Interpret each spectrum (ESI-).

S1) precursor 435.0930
435.0927 <100.0%>[precursor]  168.0063 <57.9%>[C7H4O5-•]  125.0244 <53.8%>[C6H5O3-]  149.9958 <31.0%>  124.0165 <19.7%>[C6H4O3-•]  59.0138 <17.6%>[C2H3O2-]  121.0295 <8.4%>[C7H5O2-]  71.0137 <7.1%>[C3H3O2-]  123.0087 <6.4%>  89.0245 <5.6%>[C3H5O3-]  101.0244 <4.5%>[C4H5O3-]  169.0141 <4.5%>[C7H5O5-]  113.0245 <3.5%>[C5H5O3-]  417.0820 <3.5%>[C20H17O10- (H2O lost)]  97.0296 <3.1%>[C5H5O2-]  69.0345 <2.7%>[C4H5O-]  73.0293 <2.4%>[C3H5O2-]  313.0562 <2.4%>[C13H13O9-]
Call: C20H19O11-; most likely C20H20O11 as [M-H]-. No structure assigned. Collision energy 27.5.

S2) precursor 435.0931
435.0929 <100.0%>[precursor]  168.0063 <60.4%>[C7H4O5-•]  125.0244 <53.4%>[C6H5O3-]  59.0137 <47.3%>[C2H3O2-]  149.9958 <31.8%>  71.0138 <26.3%>[C3H3O2-]  89.0244 <22.2%>[C3H5O3-]  101.0244 <18.7%>[C4H5O3-]  124.0166 <18.4%>[C6H4O3-•]  113.0245 <13.4%>[C5H5O3-]  119.0350 <10.8%>[C4H7O4-]  85.0294 <9.3%>[C4H5O2-]  161.0456 <8.8%>[C6H9O5-]  121.0295 <7.8%>[C7H5O2-]  73.0294 <7.2%>[C3H5O2-]  179.0562 <6.9%>[C6H11O6-]  123.0087 <5.6%>  169.0137 <5.2%>[C7H5O5-]
Call: C20H19O11-; most likely C20H20O11 as [M-H]-. No structure assigned. Collision energy 27.5.

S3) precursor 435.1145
125.0608 <100.0%>[C7H9O2-]  229.0715 <27.1%>[C10H13O6-]  59.0138 <12.3%>[C2H3O2-]  97.0659 <9.8%>[C6H9O-]  239.0560 <8.3%>[C11H11O6-]  95.0501 <6.2%>[C6H7O-]  241.0352 <5.6%>[C10H9O7-]  69.0345 <4.3%>[C4H5O-]
Call: Composition C17H23O13-; not identified further. Collision energy 27.5.

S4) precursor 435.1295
315.0872 <100.0%>[C17H15O6-]  167.0349 <39.6%>[C8H7O4-]  345.0977 <24.3%>[C18H17O7- (C3H6O3 lost)]  125.0244 <18.7%>[C6H5O3-]  123.0452 <15.1%>[C7H7O2-]  209.0457 <13.3%>[C10H9O5-]  137.0607 <11.0%>[C8H9O2-]  59.0138 <10.5%>  81.0346 <10.0%>[C5H5O-]  95.0502 <9.4%>[C6H7O-]  179.0349 <8.3%>[C9H7O4-]  273.0762 <8.0%>[C15H13O5- from *c1c(O)cc(O)c(C(=O)CCc2ccc(O)cc2)c1O]  165.0558 <6.7%>[C9H9O3-]  316.0909 <6.5%>  119.0502 <6.1%>[C8H7O- from *CCc1ccc(O)cc1]  97.0295 <5.3%>[C5H5O2-]  99.0453 <4.8%>[C5H7O2-]  83.0138 <4.7%>[C4H3O2-]
Call: Neutral formula C21H24O10 ([M-H]-); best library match Nothofagin, SMILES O=C(CCc1ccc(O)cc1)c1c(O)cc(O)c(C2OC(CO)C(O)C(O)C2O)c1O. A positional isomer or stereoisomer could give the same spectrum. Collision energy 27.5.

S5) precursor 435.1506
435.1504 <100.0%>[precursor]  123.0816 <45.0%>[C8H11O-]  185.0818 <34.6%>[C9H13O4-]  59.0137 <12.6%>[C2H3O2-]  113.0244 <11.5%>[C5H5O3-]  249.0613 <11.0%>[C9H13O8-]  85.0295 <10.8%>[C4H5O2-]  141.0921 <10.4%>[C8H13O2-]  75.0087 <10.1%>[C2H3O3-]  71.0138 <9.5%>[C3H3O2-]  99.0087 <7.3%>[C4H3O3-]  95.0506 <4.7%>[C6H7O-]  267.0721 <4.7%>[C9H15O9-]  87.0086 <4.3%>[C3H3O3-]  259.1187 <4.2%>[C12H19O6-]  95.0137 <3.2%>[C5H3O2-]  72.9931 <3.1%>[C2HO3-]  89.0244 <2.3%>[C3H5O3-]
Call: Composition C18H27O12-; not identified further. Collision energy 27.5.

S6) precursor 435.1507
435.1502 <100.0%>[precursor]  123.0816 <41.0%>[C8H11O-]  185.0816 <24.5%>[C9H13O4-]  59.0138 <23.8%>[C2H3O2-]  113.0244 <14.4%>[C5H5O3-]  71.0138 <13.7%>[C3H3O2-]  85.0296 <12.1%>[C4H5O2-]  75.0087 <11.9%>[C2H3O3-]  249.0620 <11.4%>[C9H13O8-]  141.0923 <11.2%>[C8H13O2-]  99.0089 <9.3%>[C4H3O3-]  267.0721 <6.0%>[C9H15O9-]  87.0087 <4.4%>[C3H3O3-]  89.0244 <4.3%>[C3H5O3-]  259.1189 <4.0%>[C12H19O6-]  95.0504 <3.6%>[C6H7O-]  72.9932 <3.3%>[C2HO3-]  109.0293 <3.2%>[C6H5O2-]
Call: Composition C18H27O12-; not identified further. Collision energy 27.5.

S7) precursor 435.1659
139.0765 <100.0%>[C8H11O2-]  269.1027 <6.6%>[C13H17O6-]
Call: Formula C22H28O9 ([M-H]-), rings plus double bonds: 9. No structure assigned. Collision energy 27.5.

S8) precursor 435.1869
435.1862 <100.0%>[precursor]  185.1182 <75.3%>[C10H17O3-]  113.0244 <18.0%>[C5H5O3-]  249.0613 <16.9%>[C9H13O8-]  85.0295 <15.1%>[C4H5O2-]  59.0138 <15.0%>[C2H3O2-]  75.0087 <13.3%>[C2H3O3-]  71.0138 <13.1%>[C3H3O2-]  99.0088 <7.1%>[C4H3O3-]  87.0087 <4.9%>[C3H3O3-]  178.0635 <4.4%>  95.0140 <3.9%>[C5H3O2-]  113.0974 <3.9%>[C7H13O-]  267.0717 <3.7%>[C9H15O9-]  72.9931 <3.3%>[C2HO3-]  57.0345 <3.2%>[C3H5O-]
Call: Composition C19H31O11-; not identified further. Collision energy 27.5.

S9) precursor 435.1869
435.1862 <100.0%>[precursor]  185.1182 <75.3%>[C10H17O3-]  113.0244 <18.0%>[C5H5O3-]  249.0613 <16.9%>[C9H13O8-]  85.0295 <15.1%>[C4H5O2-]  59.0138 <15.0%>[C2H3O2-]  75.0087 <13.3%>[C2H3O3-]  71.0138 <13.1%>[C3H3O2-]  99.0088 <7.1%>[C4H3O3-]  87.0087 <4.9%>[C3H3O3-]  178.0635 <4.4%>  95.0140 <3.9%>[C5H3O2-]  113.0974 <3.9%>[C7H13O-]  267.0717 <3.7%>[C9H15O9-]  72.9931 <3.3%>[C2HO3-]  57.0345 <3.2%>[C3H5O-]
Call: Composition C19H31O11-; not identified further. Class: Fatty Acyls. Collision energy 27.5.

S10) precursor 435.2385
435.2385 <100.0%>[precursor]  206.0583 <33.7%>[C11H10O4-•]  347.2225 <20.8%>[C21H31O4- (C3H4O3 lost)]  332.1989 <16.2%>[C20H28O4-•]  205.0505 <12.5%>[C11H9O4-]  191.0349 <12.2%>[C10H7O4-]  375.2170 <9.7%>[C22H31O5- (C2H4O2 lost)]  68.9981 <8.9%>[C3HO2-]  407.2440 <8.8%>[C23H35O6- (CO lost)]  305.2119 <8.1%>[C19H29O3-]  129.0194 <6.4%>[C5H5O4-]  101.0244 <5.9%>[C4H5O3-]  277.2174 <3.9%>[C18H29O2-]  192.0425 <3.3%>  319.2275 <3.0%>[C20H31O3-]  331.2279 <3.0%>[C21H31O3-]  303.1964 <2.8%>[C19H27O3-]  346.2148 <2.6%>
Call: Composition C24H35O7-; not identified further. Collision energy 27.5.

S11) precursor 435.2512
152.9958 <100.0%>[C3H6O5P-]  78.9590 <56.1%>[O3P-]  435.2506 <12.8%>[precursor]  96.9696 <5.1%>[H2O4P-]
Call: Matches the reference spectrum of LPA 18:1: C21H41O7P, ion [M-H]-. Collision energy 27.5.

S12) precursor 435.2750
435.2748 <100.0%>[precursor]  349.2016 <28.9%>[C20H29O5- (C5H10O lost)]  333.2073 <16.1%>[C20H29O4-]  345.2069 <14.3%>[C21H29O4- (C4H10O2 lost)]  417.2641 <12.0%>[C25H37O5- (H2O lost)]  247.2062 <8.5%>[C17H27O-]  374.2104 <7.3%>[C22H30O5-•]  176.0110 <5.2%>  373.2750 <4.5%>[C24H37O3- (CH2O3 lost)]  321.2065 <4.2%>[C19H29O4-]  164.0480 <3.4%>[C9H8O3-•]  149.0242 <3.2%>[C8H5O3-]  150.0325 <2.9%>[C8H6O3-•]  177.0192 <2.9%>[C9H5O4-]  305.2112 <2.9%>  319.1907 <2.7%>[C19H27O4-]  389.2691 <2.7%>[C24H37O4- (CH2O2 lost)]  152.9958 <2.5%>
Call: Composition C25H39O6-; not identified further. Collision energy 27.5.

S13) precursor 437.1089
437.1085 <100.0%>[precursor]  153.0194 <70.2%>[C7H5O4-]  109.0295 <43.8%>[C6H5O2-]  124.0166 <37.8%>[C6H4O3-•]  297.0616 <21.6%>[C13H13O8-]  139.0402 <13.9%>[C7H7O3-]  123.0089 <13.2%>  239.0923 <12.2%>  125.0247 <10.1%>[C6H5O3-]  401.1453 <8.6%>  108.0217 <7.7%>[C6H4O2-•]  71.0138 <6.4%>[C3H3O2-]  152.0116 <4.3%>  138.0322 <4.1%>  177.0923 <4.1%>  311.0775 <3.5%>  113.0245 <3.4%>[C5H5O3-]  101.0245 <3.3%>[C4H5O3-]
Call: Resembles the [M-H]- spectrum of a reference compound (COc1cc(C(=O)O)ccc1OC1OC(COC(=O)c2ccc(O)c(O)c2)C(O)C(O)C1O, m/z 465.1038); the precursor differs by -CO. So [M-H]- of C20H22O11. The formula is firmer than the structure. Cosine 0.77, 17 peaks. Collision energy 27.5.

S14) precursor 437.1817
437.1817 <100.0%>[precursor]  105.0194 <45.3%>[C3H5O4-]  305.1756 <32.0%>[C18H25O4-]  277.1807 <24.6%>[C17H25O3-]  139.0038 <24.3%>  293.1758 <22.1%>[C17H25O4-]  279.1601 <21.3%>[C16H23O4-]  281.1756 <19.2%>[C16H25O4-]  333.1709 <17.4%>[C19H25O5-]  308.1632 <16.6%>[C17H24O5-•]  321.1708 <12.6%>[C18H25O5-]  349.1656 <10.8%>[C19H25O6- (C3H4O3 lost)]  136.0165 <8.8%>[C7H4O3-•]  377.2322 <7.7%>  359.2217 <7.4%>  335.1851 <6.2%>  195.1753 <5.6%>[C13H23O-]  261.1859 <5.6%>[C17H25O2-]
Call: C22H29O9-; most likely C22H30O9 as [M-H]-. No structure assigned. Collision energy 27.5.

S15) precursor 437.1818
437.1816 <100.0%>[precursor]  105.0194 <39.9%>[C3H5O4-]  61.9883 <30.5%>  305.1754 <29.2%>[C18H25O4-]  293.1758 <20.8%>[C17H25O4-]  277.1800 <20.7%>  333.1704 <16.7%>[C19H25O5-]  321.1710 <13.1%>[C18H25O5-]  349.1652 <10.1%>[C19H25O6- (C3H4O3 lost)]  136.0164 <9.1%>[C7H4O3-•]  150.0320 <6.2%>[C8H6O3-•]  335.1849 <6.2%>  203.1804 <5.3%>[C15H23-]  363.1801 <4.7%>  231.1747 <4.4%>[C16H23O-]  265.1807 <4.4%>[C16H25O3-]  307.1916 <4.3%>[C18H27O4-]  75.0087 <4.2%>[C2H3O3-]
Call: Composition C22H29O9-; not identified further. Collision energy 27.5.

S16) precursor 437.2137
218.1031 <100.0%>[C9H16NO5-]  88.0404 <76.3%>[C3H6NO2-]  146.0823 <31.6%>[C6H12NO3-]  71.0138 <13.1%>[C3H3O2-]  59.0137 <10.1%>[C2H3O2-]  71.0502 <9.5%>[C4H7O-]  143.0713 <4.1%>[C7H11O3-]  113.0244 <4.0%>[C5H5O3-]  125.0607 <4.0%>[C7H9O2-]
Call: Composition C18H33N2O10-; not identified further. Class: Organooxygen compounds. Collision energy 27.5.

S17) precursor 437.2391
437.2385 <100.0%>[precursor]  75.0087 <91.0%>[C2H3O3-]  59.0138 <9.3%>[C2H3O2-]  72.9930 <5.7%>[C2HO3-]
Call: Level 4: C20H37O10-. Collision energy 27.5.

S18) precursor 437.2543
281.1755 <100.0%>[C16H25O4-]  377.2326 <21.6%>[C22H33O5- (C2H4O2 lost)]  139.0036 <17.5%>  308.1627 <9.7%>  125.9957 <5.8%>  282.1791 <5.0%>  195.1750 <4.9%>[C13H23O-]  219.1751 <4.8%>[C15H23O-]  321.2438 <4.8%>[C20H33O3-]  253.1805 <4.4%>[C15H25O3-]  279.1599 <4.2%>[C16H23O4-]  105.0193 <4.0%>[C3H5O4-]
Call: Composition C24H37O7-; not identified further. Collision energy 27.5.

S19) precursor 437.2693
437.2693 <100.0%>[precursor]  123.0453 <8.6%>[C7H7O2-]  135.0451 <8.3%>[C8H7O2-]  122.0374 <6.8%>[C7H6O2-•]  81.0345 <5.0%>[C5H5O-]  395.2585 <4.8%>[C26H35O3- (C2H2O lost)]  393.2804 <4.6%>[C27H37O2- (CO2 lost)]  301.2169 <3.8%>[C20H29O2-]  367.2645 <2.5%>[C25H35O2- (C3H2O2 lost)]  351.2708 <1.5%>[C25H35O- (C3H2O3 lost)]  377.2480 <1.5%>[C26H33O2- (C2H4O2 lost)]  161.0612 <1.2%>[C10H9O2-]  83.0503 <1.1%>[C5H7O-]  149.0606 <1.1%>[C9H9O2-]  136.0529 <1.0%>[C8H8O2-•]  273.1859 <0.9%>[C18H25O2-]  313.2168 <0.8%>[C21H29O2-]  353.2491 <0.8%>[C24H33O2- (C4H4O2 lost)]
Call: Composition C28H37O4-; not identified further. Collision energy 27.5.

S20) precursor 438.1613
59.0137 <100.0%>[C2H3O2-]  61.9883 <59.1%>  71.0138 <4.4%>[C3H3O2-]
Call: Formula only (level 4): ion C17H28NO12-; adduct uncertain. Collision energy 27.5.

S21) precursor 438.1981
395.1920 <100.0%>[C17H31O10- (HNCO lost)]  263.1497 <42.1%>[C12H23O6-]  101.0244 <29.2%>[C4H5O3-]  71.0138 <27.1%>[C3H3O2-]  59.0138 <20.4%>[C2H3O2-]  73.0294 <15.9%>[C3H5O2-]  85.0295 <14.6%>[C4H5O2-]  113.0244 <11.2%>[C5H5O3-]  161.0451 <7.5%>[C6H9O5-]  83.0138 <5.3%>[C4H3O2-]  89.0245 <5.3%>[C3H5O3-]  396.1955 <5.1%>  99.0089 <4.9%>[C4H3O3-]
Call: Composition C18H32NO11-; not identified further. Collision energy 27.5.

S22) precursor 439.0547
96.9604 <100.0%>[HO4S-]  241.0022 <73.6%>[C6H9O8S-]  96.9698 <63.7%>  78.9590 <29.9%>  439.0533 <17.0%>[precursor]  182.0221 <8.3%>  197.0453 <7.9%>[C9H9O5-]  152.9864 <4.6%>[C3H5O5S-]
Call: C15H19O13S-; most likely C15H20O13S as [M-H]-. No structure assigned. Collision energy 27.5.
Candidates for C15H20O13S [M-H]-, with the chance of each: COc1cc(C(=O)O)cc(OC)c1OC1OC(COS(=O)(=O)O)C(O)C(O)C1O (in silico), p=0.16; other, p=0.84

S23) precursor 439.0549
96.9601 <100.0%>[HO4S-]  241.0023 <95.9%>[C6H9O8S-]  439.0549 <18.8%>[precursor]  197.0454 <14.2%>[C9H9O5-]  182.0221 <11.3%>[C8H6O5-•]  152.9864 <7.8%>[C3H5O5S-]
Call: C15H19O13S-; most likely C15H20O13S as [M-H]-. No structure assigned. Collision energy 27.5.
Candidates for C15H20O13S [M-H]-, with the chance of each: COc1cc(C(=O)O)cc(OC)c1OC1OC(COS(=O)(=O)O)C(O)C(O)C1O (in silico), p=0.16; other, p=0.84

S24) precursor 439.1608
439.1607 <100.0%>[precursor]  277.1444 <37.7%>[C16H21O4-]  265.1443 <34.5%>[C15H21O4-]  135.0301 <24.3%>[C4H7O5-]  305.1401 <23.7%>[C17H21O5-]  249.1495 <21.5%>[C15H21O3-]  75.0087 <21.4%>[C2H3O3-]  293.1397 <18.8%>[C16H21O5-]  321.1345 <13.5%>[C17H21O6-]  136.0166 <9.4%>[C7H4O3-•]  307.1557 <6.9%>[C17H23O5-]  203.1439 <6.8%>[C14H19O-]  335.1503 <6.2%>[C18H23O6-]  279.1602 <6.1%>[C16H23O4-]  150.0323 <5.8%>[C8H6O3-•]  233.1541 <5.7%>[C15H21O2-]  395.1700 <5.4%>[C20H27O8- (CO2 lost)]  151.0040 <4.5%>
Call: Ion formula probably C21H27O10-. Collision energy 27.5.

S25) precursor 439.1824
379.1606 <100.0%>[C16H27O10- (C2H4O2 lost)]  59.0138 <66.1%>[C2H3O2-]  89.0244 <63.0%>[C3H5O3-]  71.0138 <42.9%>[C3H3O2-]  101.0244 <32.2%>[C4H5O3-]  149.0453 <27.6%>[C5H9O5-]  113.0246 <15.9%>[C5H5O3-]  73.0293 <14.9%>[C3H5O2-]  125.0245 <13.7%>[C6H5O3-]  99.0090 <13.0%>[C4H3O3-]  85.0295 <10.8%>[C4H5O2-]  119.0352 <10.0%>[C4H7O4-]  193.0141 <9.0%>[C9H5O5-]  380.1629 <6.9%>  247.1187 <6.3%>[C11H19O6-]  169.0144 <6.2%>[C7H5O5-]  141.0193 <6.1%>[C6H5O4-]  161.0457 <5.9%>[C6H9O5-]
Call: Composition C18H31O12-; not identified further. Collision energy 27.5.

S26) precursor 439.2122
439.2124 <100.0%>[precursor]  367.2291 <9.1%>[C24H31O3- (C2O3 lost)]  124.0166 <7.1%>[C6H4O3-•]  411.2187 <5.6%>[C25H31O5- (CO lost)]  295.2431 <3.5%>  174.0324 <2.8%>[C10H6O3-•]  395.2236 <2.8%>[C25H31O4- (CO2 lost)]  421.2038 <2.8%>  339.2332 <2.4%>[C23H31O2- (C3O4 lost)]  61.9882 <2.3%>  351.2321 <2.3%>[C24H31O2- (C2O4 lost)]  383.2195 <2.2%>  150.0320 <1.9%>[C8H6O3-•]  393.2084 <1.8%>[C25H29O4- (CH2O2 lost)]  108.0216 <1.7%>[C6H4O2-•]  161.0240 <1.7%>[C9H5O3-]  199.0406 <1.6%>[C12H7O3-]  125.0244 <1.5%>[C6H5O3-]
Call: Composition C26H31O6-; not identified further. Collision energy 27.5.

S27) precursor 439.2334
59.0137 <100.0%>[C2H3O2-]  71.0138 <4.6%>[C3H3O2-]
Call: C23H35O8-; most likely C23H36O8 as [M-H]-. No structure assigned. Collision energy 27.5.

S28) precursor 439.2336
59.0138 <100.0%>[C2H3O2-]  397.2229 <81.0%>[C21H33O7- (C2H2O lost)]  379.2127 <40.8%>[C21H31O6- (C2H4O2 lost)]  439.2328 <34.5%>[precursor]  235.1704 <32.3%>[C15H23O2-]  71.0138 <29.7%>[C3H3O2-]  101.0245 <16.8%>[C4H5O3-]  89.0245 <15.9%>[C3H5O3-]  113.0246 <13.9%>[C5H5O3-]  73.0295 <8.3%>[C3H5O2-]  85.0294 <8.2%>[C4H5O2-]  217.1591 <6.4%>[C15H21O-]  398.2269 <6.2%>  192.9577 <5.9%>  119.0352 <5.0%>[C4H7O4-]  125.0244 <4.5%>[C6H5O3-]  83.0140 <4.1%>[C4H3O2-]  380.2167 <4.1%>
Call: Composition C23H35O8-; not identified further. Class: Prenol lipids. Collision energy 27.5.

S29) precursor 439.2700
349.2747 <100.0%>[C22H37O3- (C2H2O4 lost)]  251.2014 <77.3%>[C16H27O2-]  439.2691 <30.6%>[precursor]  253.2172 <23.7%>[C16H29O2-]  309.2069 <19.9%>[C18H29O4-]  305.2852 <17.8%>[C21H37O-]  139.0769 <15.7%>[C8H11O2-]  377.2716 <14.9%>  99.0086 <14.3%>[C4H3O3-]  281.2122 <13.3%>[C17H29O3-]  111.0816 <10.1%>[C7H11O-]  277.2165 <9.5%>[C18H29O2-]  323.2502 <9.3%>  295.2272 <9.1%>[C18H31O3-]  350.2787 <7.7%>  227.2018 <7.3%>[C14H27O2-]  237.2227 <6.9%>[C16H29O-]  293.2122 <6.1%>[C18H29O3-]
Call: C24H39O7-; most likely C24H40O7 as [M-H]-. No structure assigned. Collision energy 27.5.

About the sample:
Study organism: Ardisia japonica
Instrument: Q Exactive
Dataset: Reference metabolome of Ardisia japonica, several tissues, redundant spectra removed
